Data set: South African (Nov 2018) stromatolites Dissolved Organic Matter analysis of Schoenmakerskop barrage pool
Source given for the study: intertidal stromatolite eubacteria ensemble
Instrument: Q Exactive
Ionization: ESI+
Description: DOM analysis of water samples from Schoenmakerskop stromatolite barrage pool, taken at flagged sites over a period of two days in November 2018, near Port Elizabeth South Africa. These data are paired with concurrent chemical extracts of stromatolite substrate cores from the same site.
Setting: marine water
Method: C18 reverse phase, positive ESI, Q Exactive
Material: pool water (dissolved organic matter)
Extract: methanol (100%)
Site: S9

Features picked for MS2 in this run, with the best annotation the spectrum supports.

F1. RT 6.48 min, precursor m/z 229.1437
**+++ (> 20 %)** 83.086 [C6H11+], 93.070 [C7H9+], 97.065 [C6H9O+], 111.080 [C7H11O+], 119.085 [C9H11+], 133.101 [C10H13+ (loss of C2H8O4)], 137.096 [C9H13O+ (loss of C3H8O3)], 139.075 [C8H11O2+ (loss of C4H10O2)], 143.107 [C8H15O2+ (loss of C4H6O2)], 155.107 [C9H15O2+ (loss of C3H6O2)], 161.096 [C11H13O+ (loss of CH8O3)], 171.102 [C9H15O3+ (loss of C3H6O)], 179.107 [C11H15O2+ (loss of CH6O2)]
**++ (5–20 %)** 113.096 [C7H13O+]
ID: The ion is C12H21O4+.

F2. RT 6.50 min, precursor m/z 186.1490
**+++ (> 20 %)** 88.112 [C5H14N+ (loss of C5H6O2)], 98.060 [C5H8NO+ (loss of C5H12O)], 186.149 [precursor]
**++ (5–20 %)** 84.045 [C4H6NO+], 101.060 [C5H9O2+ (loss of C5H11N)], 126.128 [C8H16N+ (loss of C2H4O2)], 130.086 [C6H12NO2+ (loss of C4H8)]
**+ (≤ 5 %)** 86.060, 86.096, 99.044, 100.076, 102.055, 116.071, 154.123 [C9H16NO+ (loss of CH4O)]
ID: The ion is C10H20NO2+.

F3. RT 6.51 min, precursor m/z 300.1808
**+++ (> 20 %)** 85.029 [C4H5O2+], 95.086 [C7H11+], 99.044 [C5H7O2+], 121.101 [C9H13+], 137.096 [C9H13O+], 139.075 [C8H11O2+], 145.101 [C11H13+], 147.080 [C10H11O+], 163.112 [C11H15O+], 165.091 [C10H13O2+], 205.122 [C13H17O2+ (loss of C2H9NO3)], 223.133 [C13H19O3+ (loss of C2H7NO2)]
**++ (5–20 %)** 107.086 [C8H11+], 159.117 [C12H15+]
ID: The ion is C15H26NO5+.

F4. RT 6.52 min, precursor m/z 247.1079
**+++ (> 20 %)** 205.097 [C11H13N2O2+ (loss of C2H2O)], 229.097 [C13H13N2O2+ (loss of H2O)], 247.108 [precursor]
**++ (5–20 %)** 186.079, 201.103 [C12H13N2O+ (loss of CH2O2)]
**+ (≤ 5 %)** 138.099, 159.117, 177.103, 185.071, 187.112, 201.127, 214.074, 219.113
ID: C13H15N2O3+; most likely C13H14N2O3 as [M+H]+. No structure assigned.

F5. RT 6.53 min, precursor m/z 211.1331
**+++ (> 20 %)** 125.096 [C8H13O+ (loss of C4H6O2)], 139.075 [C8H11O2+ (loss of C4H8O)], 153.091 [C9H13O2+ (loss of C3H6O)]
**++ (5–20 %)** 93.070 [C7H9+], 95.086 [C7H11+], 107.086 [C8H11+], 127.075 [C7H11O2+ (loss of C5H8O)], 137.060 [C8H9O2+ (loss of C4H10O)], 137.096 [C9H13O+ (loss of C3H6O2)], 151.075 [C9H11O2+ (loss of C3H8O)], 151.112 [C10H15O+ (loss of C2H4O2)], 179.106 [C11H15O2+ (loss of CH4O)], 193.122 [C12H17O2+ (loss of H2O)], 211.132 [precursor]
ID: C12H19O3+; most likely C12H18O3 as [M+H]+. No structure assigned.

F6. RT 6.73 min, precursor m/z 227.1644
**+++ (> 20 %)** 109.101 [C8H13+], 149.132 [C11H17+ (loss of C2H6O3)]
**++ (5–20 %)** 93.070 [C7H9+], 107.086 [C8H11+], 121.101 [C9H13+], 127.112 [C8H15O+], 133.101 [C10H13+ (loss of C3H10O3)], 173.132 [C13H17+ (loss of 3 H2O)], 191.143 [C13H19O+ (loss of 2 H2O)], 209.154 [C13H21O2+ (loss of H2O)]
**+ (≤ 5 %)** 85.065 [C5H9O+], 135.080, 147.117, 151.112 [C10H15O+ (loss of C3H8O2)]
ID: C13H23O3+; most likely C13H22O3 as [M+H]+. No structure assigned.

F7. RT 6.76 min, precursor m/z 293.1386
**+++ (> 20 %)** 81.070 [C6H9+], 95.085 [C7H11+], 107.086 [C8H11+], 109.101 [C8H13+], 139.039 [C7H7O3+], 173.096 [C12H13O+], 187.112 [C13H15O+], 215.107 [C14H15O2+ (loss of C2H6O3)], 229.122 [C15H17O2+ (loss of CH2O2 + H2O)], 233.117 [C14H17O3+ (loss of C2H4O2)], 247.133 [C15H19O3+ (loss of CH2O2)], 275.128 [C16H19O4+ (loss of H2O)], 275.164, 293.138 [precursor]
ID: The ion is C16H21O5+.

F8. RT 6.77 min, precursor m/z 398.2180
**+++ (> 20 %)** 155.107 [C9H15O2+], 285.148 [C18H21O3+], 299.164 [C19H23O3+ (loss of CH9NO4)], 303.159 [C18H23O4+ (loss of C2H9NO3)], 317.175 [C19H25O4+ (loss of CH7NO3)], 321.170 [C18H25O5+ (loss of C2H7NO2)], 335.149 [C18H23O6+ (loss of C2H9NO)], 335.186 [C19H27O5+ (loss of CH5NO2)], 345.170 [C20H25O5+ (loss of 2 H2O + NH3)], 349.128, 363.142, 363.181 [C20H27O6+ (loss of H2O + NH3)], 381.153, 381.191 [C20H29O7+ (loss of NH3)]
ID: C20H32NO7+; most likely C20H28O7 as [M+NH4]+. No structure assigned.

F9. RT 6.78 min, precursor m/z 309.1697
**+++ (> 20 %)** 95.086 [C7H11+], 99.044 [C5H7O2+], 107.086 [C8H11+], 109.065 [C7H9O+], 109.101 [C8H13+], 119.085 [C9H11+], 125.096 [C8H13O+], 189.127 [C13H17O+], 217.122 [C14H17O2+ (loss of C3H8O3)], 231.102 [C14H15O3+ (loss of C3H10O2)], 245.154 [C16H21O2+ (loss of CH2O2 + H2O)], 273.149 [C17H21O3+ (loss of 2 H2O)], 291.159 [C17H23O4+ (loss of H2O)], 309.169 [precursor]
ID: The ion is C17H25O5+.

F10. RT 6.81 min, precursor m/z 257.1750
**+++ (> 20 %)** 109.101 [C8H13+], 147.117 [C11H15+], 165.127 [C11H17O+ (loss of C3H8O3)], 207.138 [C13H19O2+ (loss of CH6O2)]
**++ (5–20 %)** 85.065 [C5H9O+], 107.086 [C8H11+], 119.086 [C9H11+], 121.101 [C9H13+], 127.112 [C8H15O+], 149.096, 161.132 [C12H17+ (loss of C2H8O4)], 189.127 [C13H17O+ (loss of CH8O3)], 225.149 [C13H21O3+ (loss of CH4O)], 239.164 [C14H23O3+ (loss of H2O)]
ID: C14H25O4+; most likely C14H24O4 as [M+H]+. No structure assigned.

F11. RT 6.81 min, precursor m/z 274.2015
**+++ (> 20 %)** 109.101 [C8H13+], 127.112 [C8H15O+], 147.117 [C11H15+], 165.127 [C11H17O+], 207.138 [C13H19O2+ (loss of CH9NO2)], 225.149 [C13H21O3+ (loss of CH7NO)], 239.164 [C14H23O3+ (loss of H2O + NH3)]
**++ (5–20 %)** 107.086 [C8H11+], 149.096 [C10H13O+], 161.133 [C12H17+], 175.075, 189.127 [C13H17O+ (loss of CH11NO3)], 197.154 [C12H21O2+ (loss of C2H7NO2)], 207.104
ID: C14H28NO4+; most likely C14H24O4 as [M+NH4]+. No structure assigned.

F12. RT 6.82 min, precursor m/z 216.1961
**+++ (> 20 %)** 81.070 [C6H9+], 83.086 [C6H11+], 95.086 [C7H11+], 97.101 [C7H13+], 100.112 [C6H14N+], 107.086 [C8H11+], 111.081 [C7H11O+], 121.101 [C9H13+ (loss of C3H13NO2)], 125.096, 142.123 [C8H16NO+ (loss of C4H10O)], 163.148 [C12H19+ (loss of 2 H2O + NH3)], 181.159 [C12H21O+ (loss of H2O + NH3)], 198.185 [C12H24NO+ (loss of H2O)]
**++ (5–20 %)** 93.070 [C7H9+]
ID: The ion is C12H26NO2+.

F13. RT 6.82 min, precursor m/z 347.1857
**+++ (> 20 %)** 201.127 [C14H17O+], 269.154 [C18H21O2+ (loss of C2H6O3)], 283.169 [C19H23O2+ (loss of CH2O2 + H2O)], 301.180 [C19H25O3+ (loss of CH2O2)], 311.164 [C20H23O3+ (loss of 2 H2O)], 329.175 [C20H25O4+ (loss of H2O)], 347.185 [precursor]
**++ (5–20 %)** 159.117 [C12H15+], 171.117 [C13H15+], 173.132 [C13H17+], 183.117 [C14H15+], 199.112 [C14H15O+], 255.174 [C18H23O+ (loss of C2H4O4)], 287.165 [C18H23O3+ (loss of C2H4O2)]
ID: The ion is C20H27O5+.

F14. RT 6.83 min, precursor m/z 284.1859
**+++ (> 20 %)** 109.101 [C8H13+], 111.044 [C6H7O2+], 173.096 [C12H13O+], 189.127 [C13H17O+ (loss of C2H9NO3)], 191.107 [C12H15O2+ (loss of C3H11NO2)], 207.138 [C13H19O2+ (loss of C2H7NO2)], 209.117 [C12H17O3+ (loss of C3H9NO)], 249.148 [C15H21O3+ (loss of H2O + NH3)], 267.159 [C15H23O4+ (loss of NH3)]
**++ (5–20 %)** 93.070 [C7H9+], 121.101 [C9H13+], 161.132 [C12H17+], 181.122 [C11H17O2+], 231.138 [C15H19O2+ (loss of 2 H2O + NH3)]
ID: C15H26NO4+; most likely C15H22O4 as [M+NH4]+. No structure assigned.

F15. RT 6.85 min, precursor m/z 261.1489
**+++ (> 20 %)** 109.101 [C8H13+], 123.044 [C7H7O2+], 137.096 [C9H13O+], 205.086 [C12H13O3+ (loss of C4H8)], 261.149 [precursor]
**++ (5–20 %)** 95.049 [C6H7O+], 95.086 [C7H11+], 105.070 [C8H9+], 119.086 [C9H11+], 145.101 [C11H13+], 159.081 [C11H11O+], 201.128 [C14H17O+ (loss of C2H4O2)], 243.112, 243.138 [C16H19O2+ (loss of H2O)]
ID: The ion is C16H21O3+.

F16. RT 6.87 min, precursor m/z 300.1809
**+++ (> 20 %)** 223.133 [C13H19O3+ (loss of C2H7NO2)], 265.144 [C15H21O4+ (loss of H2O + NH3)], 283.154 [C15H23O5+ (loss of NH3)]
**++ (5–20 %)** 107.086 [C8H11+], 113.060 [C6H9O2+], 123.080 [C8H11O+], 125.096 [C8H13O+], 153.091 [C9H13O2+], 181.086 [C10H13O3+], 181.122 [C11H17O2+], 205.122 [C13H17O2+ (loss of C2H9NO3)], 207.102 [C12H15O3+ (loss of C3H11NO2)], 225.112 [C12H17O4+ (loss of C3H9NO)], 247.133 [C15H19O3+ (loss of 2 H2O + NH3)]
ID: C15H26NO5+; most likely C15H22O5 as [M+NH4]+. No structure assigned.

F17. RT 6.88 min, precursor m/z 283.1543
**+++ (> 20 %)** 95.086 [C7H11+], 107.086 [C8H11+], 109.101 [C8H13+], 119.086 [C9H11+], 121.101 [C9H13+], 135.080 [C9H11O+], 151.076 [C9H11O2+], 163.112 [C11H15O+], 205.122 [C13H17O2+ (loss of C2H6O3)], 219.138 [C14H19O2+ (loss of CH2O2 + H2O)], 223.132 [C13H19O3+ (loss of C2H4O2)], 241.098, 251.165, 265.144 [C15H21O4+ (loss of H2O)]
ID: The ion is C15H23O5+.

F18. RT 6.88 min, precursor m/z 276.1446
**+++ (> 20 %)** 87.044 [C4H7O2+], 155.070 [C8H11O3+], 173.081 [C8H13O4+], 259.118 [C12H19O6+ (loss of NH3)]
**++ (5–20 %)** 241.107 [C12H17O5+ (loss of H2O + NH3)], 276.144 [precursor]
**+ (≤ 5 %)** 191.091, 217.107
ID: The ion is C12H22NO6+.

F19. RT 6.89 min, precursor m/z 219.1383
**+++ (> 20 %)** 164.083 [C10H12O2+•], 177.091 [C11H13O2+ (loss of C3H6)], 219.138 [precursor]
**++ (5–20 %)** 163.075 [C10H11O2+ (loss of C4H8)], 191.107 [C12H15O2+ (loss of C2H4)]
**+ (≤ 5 %)** 121.065 [C8H9O+ (loss of C6H10O)], 123.044, 131.085, 135.044, 135.080, 149.060, 149.096 [C10H13O+ (loss of C4H6O)], 159.081, 161.096
ID: The ion is C14H19O2+.

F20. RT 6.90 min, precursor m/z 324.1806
**+++ (> 20 %)** 121.101 [C9H13+], 261.148 [C16H21O3+ (loss of CH5NO2)], 307.154 [C17H23O5+ (loss of NH3)]
**++ (5–20 %)** 109.101 [C8H13+], 151.039 [C8H7O3+], 215.143 [C15H19O+], 243.138 [C16H19O2+ (loss of CH7NO3)], 289.143 [C17H21O4+ (loss of H2O + NH3)], 289.179, 307.190, 324.182 [precursor]
**+ (≤ 5 %)** 107.049 [C7H7O+], 141.054 [C7H9O3+], 217.158 [C15H21O+]
ID: C17H26NO5+; most likely C17H22O5 as [M+NH4]+. No structure assigned.

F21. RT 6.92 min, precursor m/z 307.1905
**+++ (> 20 %)** 109.101 [C8H13+], 151.075 [C9H11O2+], 289.179 [C18H25O3+ (loss of H2O)], 307.190 [precursor]
**++ (5–20 %)** 95.049 [C6H7O+], 109.065 [C7H9O+], 137.060 [C8H9O2+], 175.075 [C11H11O2+], 189.127 [C13H17O+], 205.122 [C13H17O2+], 207.138 [C13H19O2+], 233.117 [C14H17O3+ (loss of C4H10O)], 251.128 [C14H19O4+ (loss of C4H8)], 261.184 [C17H25O2+ (loss of CH2O2)]
ID: The ion is C18H27O4+.

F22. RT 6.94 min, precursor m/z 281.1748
**+++ (> 20 %)** 119.085 [C9H11+], 147.080 [C10H11O+], 151.075 [C9H11O2+], 175.075, 189.127 [C13H17O+ (loss of C3H8O3)], 193.086 [C11H13O3+ (loss of C5H12O)], 207.101 [C12H15O3+ (loss of C4H10O)], 213.127 [C15H17O+ (loss of CH8O3)], 221.117 [C13H17O3+ (loss of C3H8O)], 231.138 [C15H19O2+ (loss of CH6O2)], 249.149 [C15H21O3+ (loss of CH4O)], 263.090, 263.164 [C16H23O3+ (loss of H2O)], 281.175 [precursor]
ID: The ion is C16H25O4+.

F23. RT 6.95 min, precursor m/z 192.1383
**+++ (> 20 %)** 105.070 [C8H9+ (loss of C4H9NO)], 122.096 [C8H12N+ (loss of C4H6O)], 192.138 [precursor]
**+ (≤ 5 %)** 88.076, 117.055, 118.058
ID: C12H18NO+; most likely C12H17NO as [M+H]+. No structure assigned.
Candidates for C12H17NO [M+H]+, with the chance of each: N-Phenethylisobutyramide, CC(C)C(=O)NCCc1ccccc1 19% | C4 0 N-Acyl 2-phenylethylamine, CCCC(=O)NCCc1ccccc1 11% | other 70%

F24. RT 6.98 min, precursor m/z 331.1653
**+++ (> 20 %)** 148.076 [C9H10NO+], 180.102 [C10H14NO2+], 208.097 [C11H14NO3+]
**++ (5–20 %)** 136.076 [C8H10NO+], 174.091 [C11H12NO+], 176.070 [C10H10NO2+], 194.081 [C10H12NO3+], 229.136, 271.144 [C16H19N2O2+ (loss of C2H4O2)], 299.139 [C17H19N2O3+ (loss of CH4O)]
**+ (≤ 5 %)** 107.086 [C8H11+], 303.169 [C17H23N2O3+ (loss of CO)], 313.144, 313.180
ID: The ion is C18H23N2O4+.

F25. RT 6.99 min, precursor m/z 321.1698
**+++ (> 20 %)** 107.085 [C8H11+], 111.044 [C6H7O2+], 151.075 [C9H11O2+], 153.055 [C8H9O3+], 155.107 [C9H15O2+], 203.106 [C13H15O2+], 243.138 [C16H19O2+ (loss of C2H6O3)], 261.148 [C16H21O3+ (loss of C2H4O2)], 275.164 [C17H23O3+ (loss of CH2O2)], 285.148 [C18H21O3+ (loss of 2 H2O)], 303.159 [C18H23O4+ (loss of H2O)], 321.169 [precursor]
**++ (5–20 %)** 125.060 [C7H9O2+], 257.154 [C17H21O2+ (loss of CH2O2 + H2O)]
ID: The ion is C18H25O5+.

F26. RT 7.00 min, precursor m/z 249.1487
**+++ (> 20 %)** 195.117 [C15H15+ (loss of 3 H2O)], 213.127 [C15H17O+ (loss of 2 H2O)], 231.138 [C15H19O2+ (loss of H2O)], 249.148 [precursor]
**++ (5–20 %)** 119.085 [C9H11+], 145.101 [C11H13+], 147.080 [C10H11O+], 157.101 [C12H13+ (loss of C3H8O3)], 171.117 [C13H15+ (loss of C2H6O3)], 175.075 [C11H11O2+ (loss of C4H10O)], 185.132 [C14H17+ (loss of CH2O2 + H2O)], 189.127 [C13H17O+ (loss of C2H4O2)], 193.086 [C11H13O3+ (loss of C4H8)], 198.104
ID: The ion is C15H21O3+.

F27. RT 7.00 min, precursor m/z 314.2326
**+++ (> 20 %)** 85.028 [C4H5O2+], 153.127 [C10H17O+], 314.233 [precursor]
**++ (5–20 %)** 81.070 [C6H9+], 109.101 [C8H13+], 135.117 [C10H15+], 155.107 [C9H15O2+], 255.159 [C14H23O4+ (loss of C3H9N)], 296.222 [C17H30NO3+ (loss of H2O)]
**+ (≤ 5 %)** 95.085 [C7H11+], 107.086, 111.117 [C8H15+], 265.143, 279.159
ID: acylcarnitine; CAR 10:1; C17H31NO4; [M+H]+. The chain is known only by its carbons and double bonds.

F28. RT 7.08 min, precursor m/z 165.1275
**+++ (> 20 %)** 95.049 [C6H7O+ (loss of C5H10)], 109.065 [C7H9O+ (loss of C4H8)], 165.127 [precursor]
**++ (5–20 %)** 107.085 [C8H11+ (loss of C3H6O)], 119.085 [C9H11+ (loss of C2H6O)], 147.117 [C11H15+ (loss of H2O)]
**+ (≤ 5 %)** 81.070 [C6H9+ (loss of C5H8O)], 95.085 [C7H11+ (loss of C4H6O)], 105.070 [C8H9+ (loss of C3H8O)], 109.101 [C8H13+ (loss of C3H4O)], 121.101, 123.080 [C8H11O+ (loss of C3H6)], 137.096 [C9H13O+ (loss of C2H4)], 147.080
ID: The ion is C11H17O+.

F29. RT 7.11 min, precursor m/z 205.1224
**+++ (> 20 %)** 109.065 [C7H9O+ (loss of C6H8O)], 205.122 [precursor]
**++ (5–20 %)** 95.049 [C6H7O+], 95.085 [C7H11+], 105.070 [C8H9+], 117.070 [C9H9+ (loss of C4H8O2)], 119.085 [C9H11+ (loss of C4H6O2)], 123.080 [C8H11O+ (loss of C5H6O)], 131.085 [C10H11+ (loss of C3H6O2)], 145.101 [C11H13+ (loss of C2H4O2)], 147.080 [C10H11O+ (loss of C3H6O)], 159.117 [C12H15+ (loss of CH2O2)], 163.112 [C11H15O+ (loss of C2H2O)], 187.112 [C13H15O+ (loss of H2O)]
ID: The ion is C13H17O2+.

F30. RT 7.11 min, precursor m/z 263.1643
**+++ (> 20 %)** 107.085 [C8H11+], 119.086 [C9H11+], 125.096 [C8H13O+], 137.023 [C7H5O3+], 153.091 [C9H13O2+], 161.096 [C11H13O+], 175.112 [C12H15O+ (loss of C4H8O2)], 203.106 [C13H15O2+ (loss of C3H8O)], 205.086 [C12H13O3+ (loss of C4H10)], 221.117 [C13H17O3+ (loss of C3H6)], 245.117, 245.154 [C16H21O2+ (loss of H2O)], 263.164 [precursor]
**++ (5–20 %)** 179.070 [C10H11O3+ (loss of C6H12)]
ID: The ion is C16H23O3+.

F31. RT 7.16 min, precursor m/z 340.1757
**+++ (> 20 %)** 203.107 [C13H15O2+], 221.117 [C13H17O3+], 263.128 [C15H19O4+ (loss of C2H7NO2)]
**++ (5–20 %)** 109.101 [C8H13+], 111.080 [C7H11O+], 125.096 [C8H13O+], 135.080 [C9H11O+], 137.023 [C7H5O3+], 153.091 [C9H13O2+], 175.112 [C12H15O+], 187.075 [C12H11O2+], 205.086 [C12H13O3+], 245.117 [C15H17O3+ (loss of C2H9NO3)]
**+ (≤ 5 %)** 177.091 [C11H13O2+]
ID: C17H26NO6+; most likely C17H22O6 as [M+NH4]+. No structure assigned.

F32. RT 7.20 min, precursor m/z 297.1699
**+++ (> 20 %)** 129.055 [C6H9O3+], 265.143 [C15H21O4+ (loss of CH4O)]
**++ (5–20 %)** 83.086 [C6H11+], 101.060 [C5H9O2+], 139.039 [C7H7O3+], 223.133 [C13H19O3+ (loss of C3H6O2)], 297.169 [precursor]
**+ (≤ 5 %)** 107.086, 111.044, 113.060, 125.096, 153.091, 237.148 [C14H21O3+ (loss of C2H4O2)], 251.164
ID: The ion is C16H25O5+.

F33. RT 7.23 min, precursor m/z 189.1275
**+++ (> 20 %)** 156.093 [C12H12+•], 171.117 [C13H15+ (loss of H2O)], 189.127 [precursor]
**++ (5–20 %)** 105.070 [C8H9+ (loss of C5H8O)], 119.085 [C9H11+ (loss of C4H6O)], 145.101 [C11H13+ (loss of C2H4O)], 147.117 [C11H15+ (loss of C2H2O)], 159.117 [C12H15+ (loss of CH2O)], 174.104
**+ (≤ 5 %)** 131.085 [C10H11+ (loss of C3H6O)], 133.065 [C9H9O+ (loss of C4H8)], 133.101 [C10H13+ (loss of C3H4O)], 143.086 [C11H11+ (loss of C2H6O)], 147.080 [C10H11O+ (loss of C3H6)]
ID: The ion is C13H17O+.
